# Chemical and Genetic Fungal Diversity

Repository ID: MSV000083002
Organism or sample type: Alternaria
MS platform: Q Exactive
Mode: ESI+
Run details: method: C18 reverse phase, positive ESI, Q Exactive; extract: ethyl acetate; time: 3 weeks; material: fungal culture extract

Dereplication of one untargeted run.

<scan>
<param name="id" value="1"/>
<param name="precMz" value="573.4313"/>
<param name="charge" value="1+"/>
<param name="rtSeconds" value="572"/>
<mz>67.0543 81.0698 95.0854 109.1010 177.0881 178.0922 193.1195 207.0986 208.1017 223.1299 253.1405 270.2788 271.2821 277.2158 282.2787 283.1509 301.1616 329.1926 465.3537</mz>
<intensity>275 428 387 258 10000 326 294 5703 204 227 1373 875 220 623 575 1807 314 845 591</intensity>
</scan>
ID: No annotation.

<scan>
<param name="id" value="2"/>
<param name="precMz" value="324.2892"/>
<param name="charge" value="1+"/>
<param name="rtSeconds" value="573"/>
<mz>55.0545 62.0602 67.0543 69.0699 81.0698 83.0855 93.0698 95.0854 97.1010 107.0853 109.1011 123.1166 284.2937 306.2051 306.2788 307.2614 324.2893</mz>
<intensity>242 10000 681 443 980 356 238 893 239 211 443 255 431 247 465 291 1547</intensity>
<label>"" "C2H8NO+" "C5H7+" "C5H9+" "C6H9+" "" "" "C7H11+" "" "" "C8H13+" "" "" "" "C20H36NO+ (H2O lost)" "" "C20H38NO2+ precursor"</label>
</scan>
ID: [M+H]+ of NAE 18:2, C20H37NO2. Confidence 0.98.

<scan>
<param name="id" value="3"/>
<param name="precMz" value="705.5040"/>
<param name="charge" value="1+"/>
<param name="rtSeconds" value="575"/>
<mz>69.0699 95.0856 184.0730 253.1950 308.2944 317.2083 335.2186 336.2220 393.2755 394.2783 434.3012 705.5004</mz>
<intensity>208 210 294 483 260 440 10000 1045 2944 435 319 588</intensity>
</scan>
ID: No confident match or formula.

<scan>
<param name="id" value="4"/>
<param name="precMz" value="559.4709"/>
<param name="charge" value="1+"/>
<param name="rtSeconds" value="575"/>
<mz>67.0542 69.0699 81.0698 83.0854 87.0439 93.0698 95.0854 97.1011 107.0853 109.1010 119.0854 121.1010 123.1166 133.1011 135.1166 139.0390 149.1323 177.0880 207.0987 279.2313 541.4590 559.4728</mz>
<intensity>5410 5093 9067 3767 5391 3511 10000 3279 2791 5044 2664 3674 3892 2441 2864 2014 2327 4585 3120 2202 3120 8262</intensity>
<label>"C5H7+" "C5H9+" "C6H9+" "C6H11+" "C4H7O2+" "C7H9+" "C7H11+" "C7H13+" "C8H11+" "C8H13+" "C9H11+" "" "C9H15+" "C10H13+" "C10H15+" "C7H7O3+" "C11H17+" "" "" "C18H31O2+" "C36H61O3+ (H2O lost)" "C36H63O4+ precursor"</label>
</scan>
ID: Best ion formula, uncertain: C36H63O4+. Confidence 0.82.

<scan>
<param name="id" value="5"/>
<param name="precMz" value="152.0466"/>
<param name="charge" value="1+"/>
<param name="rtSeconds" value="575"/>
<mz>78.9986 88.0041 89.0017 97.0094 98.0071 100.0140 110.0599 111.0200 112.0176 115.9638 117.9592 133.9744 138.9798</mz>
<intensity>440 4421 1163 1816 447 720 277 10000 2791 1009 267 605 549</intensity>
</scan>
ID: No annotation.

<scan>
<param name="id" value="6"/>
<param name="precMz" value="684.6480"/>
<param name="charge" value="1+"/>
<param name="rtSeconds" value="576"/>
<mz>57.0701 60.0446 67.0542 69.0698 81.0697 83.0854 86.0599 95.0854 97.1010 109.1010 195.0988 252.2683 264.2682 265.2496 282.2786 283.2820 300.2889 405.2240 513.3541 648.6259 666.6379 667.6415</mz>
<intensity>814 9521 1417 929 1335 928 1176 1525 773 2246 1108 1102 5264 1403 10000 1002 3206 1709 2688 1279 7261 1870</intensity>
<label>"C4H9+" "C2H6NO+" "C5H7+" "C5H9+" "C6H9+" "C6H11+" "C4H8NO+" "C7H11+" "C7H13+" "C8H13+" "" "C17H34N+" "C18H34N+" "" "C18H36NO+" "" "C18H38NO2+" "" "" "" "C42H84NO4+ (H2O lost)" ""</label>
</scan>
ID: Likely formula C42H85NO5 ([M+H]+, ion C42H86NO5+). Likely class: Sphingolipids. Confidence 0.98.

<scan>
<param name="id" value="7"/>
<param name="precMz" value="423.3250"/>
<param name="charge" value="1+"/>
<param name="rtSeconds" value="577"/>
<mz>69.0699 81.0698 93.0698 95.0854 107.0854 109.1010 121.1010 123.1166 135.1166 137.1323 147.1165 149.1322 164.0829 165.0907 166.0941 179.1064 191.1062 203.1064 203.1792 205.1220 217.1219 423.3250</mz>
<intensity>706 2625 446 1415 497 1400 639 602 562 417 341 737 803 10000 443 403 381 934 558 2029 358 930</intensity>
<label>"C5H9+" "C6H9+" "C7H9+" "C7H11+" "C8H11+" "C8H13+" "" "C9H15+" "C10H15+" "C10H17+" "" "C11H17+" "" "C10H13O2+" "" "C11H15O2+" "" "C13H15O2+" "C15H23+" "C13H17O2+" "" "C29H43O2+ precursor"</label>
</scan>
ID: Ion formula C29H43O2+; adduct and structure open. Likely class: Prenol lipids. Confidence 1.00.
Chance of each structure: Vatiquinone, CC(C)=CCCC(C)=CCCC(C)=CCCC(C)(O)CCC1=C(C)C(=O)C(C)=C(C)C1=O as [M+H-H2O]+ 30%; CC(C)=CCCC(C)=CC=CC(C)=CCCC1(C)CCc2c(C)c(O)c(C)c(C)c2O1 as [M+H]+ 10%; none of these 60%

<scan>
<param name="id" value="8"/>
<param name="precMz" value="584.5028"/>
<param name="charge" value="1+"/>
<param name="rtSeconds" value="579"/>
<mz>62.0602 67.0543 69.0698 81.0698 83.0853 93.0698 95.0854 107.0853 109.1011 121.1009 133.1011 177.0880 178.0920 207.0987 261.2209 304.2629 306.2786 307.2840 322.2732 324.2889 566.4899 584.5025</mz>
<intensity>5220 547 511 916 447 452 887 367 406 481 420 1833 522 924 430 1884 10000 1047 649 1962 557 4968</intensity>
<label>"C2H8NO+" "C5H7+" "C5H9+" "C6H9+" "C6H11+" "C7H9+" "C7H11+" "" "C8H13+" "" "C10H13+" "" "" "" "C18H29O+" "C20H34NO+" "C20H36NO+" "" "C20H36NO2+" "C20H38NO2+" "" "C38H66NO3+ precursor"</label>
</scan>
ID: Likely formula C38H65NO3 ([M+H]+, ion C38H66NO3+). Confidence 0.70.
Chance of each structure for C38H65NO3 [M+H]+: CCC=CCC=CCC=CCCCCCCCC(=O)OCCNC(=O)CCCCCCCC=CCC=CCCCCC (in silico) 10%; CCC=CCC=CCC=CCCCCCCCC(=O)N(CCO)C(=O)CCCCCCCC=CCC=CCCCCC (in silico) 5%; none of these 85%

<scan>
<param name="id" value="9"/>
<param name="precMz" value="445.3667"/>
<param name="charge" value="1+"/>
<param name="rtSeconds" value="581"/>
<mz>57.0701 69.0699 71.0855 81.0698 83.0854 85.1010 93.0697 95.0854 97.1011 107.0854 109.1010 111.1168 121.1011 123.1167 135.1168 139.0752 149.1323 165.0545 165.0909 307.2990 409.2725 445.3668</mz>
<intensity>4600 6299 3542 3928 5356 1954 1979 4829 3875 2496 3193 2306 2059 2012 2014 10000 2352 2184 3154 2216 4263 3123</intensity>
<label>"C4H9+" "C5H9+" "C5H11+" "C6H9+" "C6H11+" "C6H13+" "C7H9+" "C7H11+" "C7H13+" "C8H11+" "C8H13+" "C8H15+" "" "C9H15+" "C10H15+" "C8H11O2+" "C11H17+" "C9H9O3+" "C10H13O2+" "C21H39O+ (C8H10O2 lost)" "" "C29H49O3+ precursor"</label>
</scan>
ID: Ion formula C29H49O3+; adduct and structure open. Confidence 0.98.

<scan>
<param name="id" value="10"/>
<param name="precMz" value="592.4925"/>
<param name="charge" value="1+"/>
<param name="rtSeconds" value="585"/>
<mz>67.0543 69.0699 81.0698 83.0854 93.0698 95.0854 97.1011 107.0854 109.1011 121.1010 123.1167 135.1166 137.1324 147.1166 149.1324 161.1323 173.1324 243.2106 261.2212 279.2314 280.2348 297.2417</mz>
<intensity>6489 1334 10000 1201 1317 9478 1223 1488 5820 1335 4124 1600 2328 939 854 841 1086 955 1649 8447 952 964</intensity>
<label>"C5H7+" "C5H9+" "C6H9+" "C6H11+" "C7H9+" "C7H11+" "C7H13+" "C8H11+" "C8H13+" "" "C9H15+" "C10H15+" "C10H17+" "C11H15+" "C11H17+" "C12H17+" "C13H17+" "C18H27+" "C18H29O+" "C18H31O2+" "" "C18H33O3+"</label>
</scan>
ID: Likely formula C36H62O5 ([M+NH4]+, ion C36H66NO5+). Confidence 0.89.

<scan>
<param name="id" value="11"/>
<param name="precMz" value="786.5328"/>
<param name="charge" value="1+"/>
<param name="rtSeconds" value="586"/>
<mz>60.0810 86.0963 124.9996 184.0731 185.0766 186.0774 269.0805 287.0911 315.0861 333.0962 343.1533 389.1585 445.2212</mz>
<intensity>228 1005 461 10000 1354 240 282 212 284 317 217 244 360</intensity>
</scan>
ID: Unknown.

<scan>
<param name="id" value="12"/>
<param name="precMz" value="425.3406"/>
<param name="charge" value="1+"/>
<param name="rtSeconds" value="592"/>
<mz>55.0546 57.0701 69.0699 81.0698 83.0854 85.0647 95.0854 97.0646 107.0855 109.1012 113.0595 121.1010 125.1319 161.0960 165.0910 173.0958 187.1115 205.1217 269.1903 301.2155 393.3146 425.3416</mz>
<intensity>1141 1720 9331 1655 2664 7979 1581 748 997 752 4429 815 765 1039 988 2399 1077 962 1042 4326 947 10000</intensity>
<label>"C4H7+" "C4H9+" "C5H9+" "C6H9+" "C6H11+" "C5H9O+" "C7H11+" "C6H9O+" "C8H11+" "C8H13+" "C6H9O2+" "" "C9H17+" "C11H13O+" "C10H13O2+" "C12H13O+" "C13H15O+" "C13H17O2+" "C19H25O+ (C10H20O lost)" "C20H29O2+ (C9H16 lost)" "C28H41O+ (CH4O lost)" "C29H45O2+ precursor"</label>
</scan>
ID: Likely formula C29H44O2 ([M+H]+, ion C29H45O2+). Confidence 0.81.

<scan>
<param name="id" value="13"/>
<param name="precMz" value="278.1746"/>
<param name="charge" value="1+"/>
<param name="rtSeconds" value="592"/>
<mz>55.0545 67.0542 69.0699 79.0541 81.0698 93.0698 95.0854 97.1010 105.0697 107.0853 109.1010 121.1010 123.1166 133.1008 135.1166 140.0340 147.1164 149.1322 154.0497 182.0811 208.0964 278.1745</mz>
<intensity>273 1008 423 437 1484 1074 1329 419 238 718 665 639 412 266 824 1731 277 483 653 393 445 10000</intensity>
<label>"C4H7+" "C5H7+" "C5H9+" "C6H7+ (C10H17NO3 lost)" "C6H9+ (C10H15NO3 lost)" "C7H9+ (C9H15NO3 lost)" "C7H11+ (C9H13NO3 lost)" "C7H13+ (C9H11NO3 lost)" "C8H9+ (C8H15NO3 lost)" "C8H11+ (C8H13NO3 lost)" "C8H13+ (C8H11NO3 lost)" "" "C9H15+ (C7H9NO3 lost)" "C10H13+ (C6H11NO3 lost)" "C10H15+ (C6H9NO3 lost)" "C6H6NO3+ (C10H18 lost)" "C11H15+ (C5H9NO3 lost)" "C11H17+ (C5H7NO3 lost)" "C7H8NO3+ (C9H16 lost)" "C9H12NO3+ (C7H12 lost)" "C11H14NO3+ (C5H10 lost)" "C16H24NO3+ precursor"</label>
</scan>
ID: Likely formula C16H23NO3 ([M+H]+, ion C16H24NO3+). Confidence 0.98.
Chance of each structure for C16H23NO3 [M+H]+: Cordypyridone B, C=CC1(C)CC(C)CC(C)C1c1c(O)ccn(O)c1=O 18%; CC1CC(C)C2c3c(ccn(O)c3=O)OC(C)C2(C)C1 8%; Asperpyridone A, COn1ccc2c(c1=O)C1C(C)CC(C)CC1C(C)O2 4%; Hypocrellutin A, CC1CC(C)C2c3c(ccn(O)c3=O)OC(C)(C1)C2C 4%; Methyl pyridoxatin, C=CC1CC(C)CC(C)C1c1c(O)ccn(OC)c1=O 3%; none of these 63%

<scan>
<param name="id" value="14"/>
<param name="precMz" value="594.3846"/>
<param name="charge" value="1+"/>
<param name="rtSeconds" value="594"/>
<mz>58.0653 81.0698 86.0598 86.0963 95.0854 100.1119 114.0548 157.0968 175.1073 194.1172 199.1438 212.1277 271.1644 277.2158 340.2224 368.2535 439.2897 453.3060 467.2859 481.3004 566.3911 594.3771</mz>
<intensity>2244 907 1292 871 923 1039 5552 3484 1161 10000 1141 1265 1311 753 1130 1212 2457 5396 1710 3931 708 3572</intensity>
<label>"C3H8N+" "C6H9+" "C4H8NO+" "C5H12N+" "C7H11+" "C6H14N+" "C5H8NO2+" "C7H13N2O2+" "C7H15N2O3+" "C11H16NO2+" "C10H19N2O2+" "C11H18NO3+" "C13H23N2O4+" "C18H29O2+" "C17H30N3O4+" "C19H34N3O4+" "C22H39N4O5+ (C8H13NO2 lost)" "C23H41N4O5+ (C7H11NO2 lost)" "C23H39N4O6+ (C7H13NO lost)" "C24H41N4O6+ (C6H11NO lost)" "C29H52N5O6+ (CO lost)" ""</label>
</scan>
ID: Likely formula C30H51N5O7 ([M+H]+, ion C30H52N5O7+). Confidence 0.98.
Chance of each structure for C30H51N5O7 [M+H]+: Destruxin B, CCC(C)C1N=C(O)C2CCCN2C(=O)C(CC(C)C)OC(=O)CCN=C(O)C(C)N(C)C(=O)C(C(C)C)N(C)C1=O 30%; Bursaphelocide-B, CCC(C)C1N=C(O)C2CCCN2C(=O)C(C(C)CC)OC(=O)CCN=C(O)C(C)N(C)C(=O)C(C(C)C)N(C)C1=O 5%; CCC(C)C1OC(=O)CCNC(=O)C(C)N(C)C(=O)C(C(C)C)N(C)C(=O)C(CC(C)C)NC(=O)C2CCCN2C1=O 3%; none of these 62%

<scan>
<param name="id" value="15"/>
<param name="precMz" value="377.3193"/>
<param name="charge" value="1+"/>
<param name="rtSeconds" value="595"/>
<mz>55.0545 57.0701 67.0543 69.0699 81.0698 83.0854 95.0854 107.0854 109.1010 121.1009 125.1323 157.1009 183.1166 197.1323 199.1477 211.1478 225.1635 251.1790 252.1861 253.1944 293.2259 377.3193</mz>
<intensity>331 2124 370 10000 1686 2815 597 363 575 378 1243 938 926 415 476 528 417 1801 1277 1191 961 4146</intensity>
<label>"" "C4H9+" "" "C5H9+" "C6H9+" "C6H11+" "C7H11+" "" "C8H13+" "" "C9H17+" "C12H13+" "C14H15+ (C14H26 lost)" "C15H17+ (C13H24 lost)" "C15H19+ (C13H22 lost)" "C16H19+ (C12H22 lost)" "C17H21+ (C11H20 lost)" "C19H23+ (C9H18 lost)" "C19H24+•" "C19H25+ (C9H16 lost)" "C22H29+ (C6H12 lost)" "C28H41+ precursor"</label>
</scan>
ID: Ion formula C28H41+; adduct and structure open. Confidence 1.00.

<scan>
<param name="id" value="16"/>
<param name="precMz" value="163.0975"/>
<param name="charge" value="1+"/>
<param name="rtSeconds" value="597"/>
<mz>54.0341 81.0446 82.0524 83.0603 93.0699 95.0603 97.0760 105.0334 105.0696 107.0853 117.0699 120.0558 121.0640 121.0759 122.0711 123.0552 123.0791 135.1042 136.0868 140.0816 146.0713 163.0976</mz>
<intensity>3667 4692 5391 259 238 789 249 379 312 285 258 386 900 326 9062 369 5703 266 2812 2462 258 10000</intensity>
<label>"C3H4N+ (C5H7N3 lost)" "C4H5N2+ (C4H6N2 lost)" "" "" "" "C5H7N2+ (C3H4N2 lost)" "" "" "" "" "" "C6H6N3+ (C2H5N lost)" "" "" "C6H8N3+ (C2H3N lost)" "" "C6H9N3+•" "" "C7H10N3+ (HCN lost)" "" "" "C8H11N4+ precursor"</label>
</scan>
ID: Ion formula C8H11N4+; adduct and structure open. Confidence 1.00.

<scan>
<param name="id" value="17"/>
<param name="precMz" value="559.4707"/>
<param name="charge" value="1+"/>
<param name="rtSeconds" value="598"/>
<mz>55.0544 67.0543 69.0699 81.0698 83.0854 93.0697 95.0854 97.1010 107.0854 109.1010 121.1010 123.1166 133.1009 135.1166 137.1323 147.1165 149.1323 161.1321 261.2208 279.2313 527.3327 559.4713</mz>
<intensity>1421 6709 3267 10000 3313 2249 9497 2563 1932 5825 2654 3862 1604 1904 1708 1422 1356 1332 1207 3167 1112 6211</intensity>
<label>"C4H7+" "C5H7+" "C5H9+" "C6H9+" "C6H11+" "C7H9+" "C7H11+" "C7H13+" "C8H11+" "C8H13+" "" "C9H15+" "C10H13+" "C10H15+" "C10H17+" "C11H15+" "C11H17+" "C12H17+" "C18H29O+" "C18H31O2+" "" "C36H63O4+ precursor"</label>
</scan>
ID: Best ion formula, uncertain: C36H63O4+. Confidence 0.82.

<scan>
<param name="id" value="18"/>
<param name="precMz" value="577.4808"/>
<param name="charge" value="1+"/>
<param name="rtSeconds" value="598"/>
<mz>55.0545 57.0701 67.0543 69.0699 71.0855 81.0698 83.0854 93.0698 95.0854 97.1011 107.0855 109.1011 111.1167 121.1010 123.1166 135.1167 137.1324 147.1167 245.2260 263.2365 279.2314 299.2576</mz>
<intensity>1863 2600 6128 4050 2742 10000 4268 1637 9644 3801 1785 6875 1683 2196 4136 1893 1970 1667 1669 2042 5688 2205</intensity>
<label>"C4H7+" "C4H9+" "C5H7+" "C5H9+" "C5H11+" "C6H9+" "C6H11+" "C7H9+" "C7H11+" "C7H13+" "C8H11+" "C8H13+" "C8H15+" "" "C9H15+" "C10H15+" "C10H17+" "C11H15+" "C18H29+" "C18H31O+" "C18H31O2+" "C18H35O3+"</label>
</scan>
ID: Best ion formula, uncertain: C36H65O5+. This ion alone may not settle the call. Confidence 0.69.

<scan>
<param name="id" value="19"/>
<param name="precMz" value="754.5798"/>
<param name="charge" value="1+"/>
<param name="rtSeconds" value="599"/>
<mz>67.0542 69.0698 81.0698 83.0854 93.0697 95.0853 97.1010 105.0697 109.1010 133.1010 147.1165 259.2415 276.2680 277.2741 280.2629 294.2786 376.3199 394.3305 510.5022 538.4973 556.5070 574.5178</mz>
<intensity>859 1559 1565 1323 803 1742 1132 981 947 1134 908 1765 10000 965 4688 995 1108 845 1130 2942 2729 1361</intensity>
<label>"C5H7+" "C5H9+" "C6H9+" "C6H11+" "C7H9+" "C7H11+" "C7H13+" "C8H9+" "C8H13+" "C10H13+" "C11H15+" "C19H31+" "C19H34N+" "" "C18H34NO+" "C19H36NO+" "C24H42NO2+" "C24H44NO3+" "C36H64N+" "" "C37H66NO2+ (C6H14O7 lost)" "C37H68NO3+ (C6H12O6 lost)"</label>
</scan>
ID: Likely formula C43H79NO9 ([M+H]+, ion C43H80NO9+). Confidence 0.91.

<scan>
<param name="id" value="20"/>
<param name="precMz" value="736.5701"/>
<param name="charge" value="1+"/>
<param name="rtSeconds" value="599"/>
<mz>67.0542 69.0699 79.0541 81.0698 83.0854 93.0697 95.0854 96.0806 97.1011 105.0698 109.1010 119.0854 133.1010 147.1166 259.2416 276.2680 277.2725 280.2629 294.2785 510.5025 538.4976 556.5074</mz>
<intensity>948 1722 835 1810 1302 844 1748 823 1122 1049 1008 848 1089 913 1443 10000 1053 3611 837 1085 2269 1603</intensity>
<label>"C5H7+" "C5H9+" "C6H7+" "C6H9+" "C6H11+" "C7H9+" "C7H11+" "C6H10N+" "C7H13+" "C8H9+" "C8H13+" "C9H11+" "C10H13+" "C11H15+" "C19H31+" "C19H34N+" "" "C18H34NO+" "C19H36NO+" "C36H64N+" "C37H64NO+ (C6H14O7 lost)" "C37H66NO2+ (C6H12O6 lost)"</label>
</scan>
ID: Likely formula C43H77NO8 ([M+H]+, ion C43H78NO8+). Confidence 0.94.

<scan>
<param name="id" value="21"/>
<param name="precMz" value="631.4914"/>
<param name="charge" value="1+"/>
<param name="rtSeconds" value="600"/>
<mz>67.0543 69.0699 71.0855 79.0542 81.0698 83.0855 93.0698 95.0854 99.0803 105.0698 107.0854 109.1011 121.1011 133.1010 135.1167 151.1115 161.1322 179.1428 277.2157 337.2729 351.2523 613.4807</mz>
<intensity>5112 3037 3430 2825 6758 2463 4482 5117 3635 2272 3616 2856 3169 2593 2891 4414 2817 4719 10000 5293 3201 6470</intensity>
<label>"C5H7+" "C5H9+" "C5H11+" "C6H7+" "C6H9+" "C6H11+" "C7H9+" "C7H11+" "C6H11O+" "C8H9+" "C8H11+" "C8H13+" "" "C10H13+" "C10H15+" "C10H15O+" "C12H17+" "C12H19O+" "C18H29O2+" "C21H37O3+" "C21H35O4+" "C39H65O5+ (H2O lost)"</label>
</scan>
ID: Ion formula C39H67O6+; adduct and structure open. Confidence 0.97.

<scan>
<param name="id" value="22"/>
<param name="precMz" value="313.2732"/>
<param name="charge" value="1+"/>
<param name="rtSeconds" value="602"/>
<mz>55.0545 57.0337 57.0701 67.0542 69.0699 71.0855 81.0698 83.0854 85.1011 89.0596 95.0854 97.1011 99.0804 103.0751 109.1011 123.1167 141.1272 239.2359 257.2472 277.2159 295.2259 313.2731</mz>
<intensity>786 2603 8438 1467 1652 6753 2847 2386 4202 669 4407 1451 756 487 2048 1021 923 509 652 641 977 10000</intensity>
<label>"C4H7+" "C3H5O+" "C4H9+" "C5H7+" "C5H9+" "C5H11+" "C6H9+" "C6H11+" "C6H13+" "" "C7H11+" "C7H13+" "C6H11O+" "C5H11O2+" "C8H13+" "C9H15+ (C10H22O3 lost)" "C9H17O+ (C10H20O2 lost)" "C16H31O+ (C3H6O2 lost)" "C16H33O2+ (C3H4O lost)" "" "" "C19H37O3+ precursor"</label>
</scan>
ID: Ion formula C19H37O3+; adduct and structure open. Confidence 1.00.

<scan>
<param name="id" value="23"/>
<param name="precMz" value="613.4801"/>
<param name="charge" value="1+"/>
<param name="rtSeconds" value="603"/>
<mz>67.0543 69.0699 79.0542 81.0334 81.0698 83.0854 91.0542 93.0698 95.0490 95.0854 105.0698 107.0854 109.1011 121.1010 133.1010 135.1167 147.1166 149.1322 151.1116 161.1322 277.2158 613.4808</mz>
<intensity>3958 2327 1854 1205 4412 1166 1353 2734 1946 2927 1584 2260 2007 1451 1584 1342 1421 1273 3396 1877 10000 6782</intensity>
<label>"C5H7+" "C5H9+" "C6H7+" "C5H5O+" "C6H9+" "C6H11+" "C7H7+" "C7H9+" "C6H7O+" "C7H11+" "C8H9+" "C8H11+" "C8H13+" "" "C10H13+" "C10H15+" "C11H15+" "C11H17+" "C10H15O+" "C12H17+" "C18H29O2+" "C39H65O5+ precursor"</label>
</scan>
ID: Best ion formula, uncertain: C39H65O5+. This ion alone may not settle the call. Confidence 0.79.

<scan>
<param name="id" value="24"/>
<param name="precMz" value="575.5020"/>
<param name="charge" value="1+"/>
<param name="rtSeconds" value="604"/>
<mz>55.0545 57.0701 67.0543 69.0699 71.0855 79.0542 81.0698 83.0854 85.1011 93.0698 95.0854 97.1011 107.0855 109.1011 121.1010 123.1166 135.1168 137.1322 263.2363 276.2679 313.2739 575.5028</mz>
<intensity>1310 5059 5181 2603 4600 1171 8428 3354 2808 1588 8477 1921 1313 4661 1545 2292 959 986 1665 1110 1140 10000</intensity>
<label>"C4H7+" "C4H9+" "C5H7+" "C5H9+" "C5H11+" "C6H7+" "C6H9+" "C6H11+" "C6H13+" "C7H9+" "C7H11+" "C7H13+" "C8H11+" "C8H13+" "" "C9H15+" "C10H15+" "C10H17+" "C18H31O+" "" "C19H37O3+" "C37H67O4+ precursor"</label>
</scan>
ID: Ion formula C37H67O4+; adduct and structure open. Confidence 1.00.

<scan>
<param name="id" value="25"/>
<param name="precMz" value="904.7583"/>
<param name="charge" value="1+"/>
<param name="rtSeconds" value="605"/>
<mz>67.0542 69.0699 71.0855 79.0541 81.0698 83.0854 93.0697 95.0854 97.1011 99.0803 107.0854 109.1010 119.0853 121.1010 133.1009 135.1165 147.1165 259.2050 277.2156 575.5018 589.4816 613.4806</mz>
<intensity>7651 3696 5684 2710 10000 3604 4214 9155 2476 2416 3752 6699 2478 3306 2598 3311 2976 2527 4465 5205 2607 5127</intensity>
<label>"C5H7+" "C5H9+" "C5H11+" "C6H7+" "C6H9+" "C6H11+" "C7H9+" "C7H11+" "C7H13+" "C6H11O+" "C8H11+" "C8H13+" "C9H11+" "" "C10H13+" "C10H15+" "C11H15+" "C18H27O+" "C18H29O2+" "C37H67O4+" "C37H65O5+" ""</label>
</scan>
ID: Best ion formula, uncertain: C55H102NO8+.
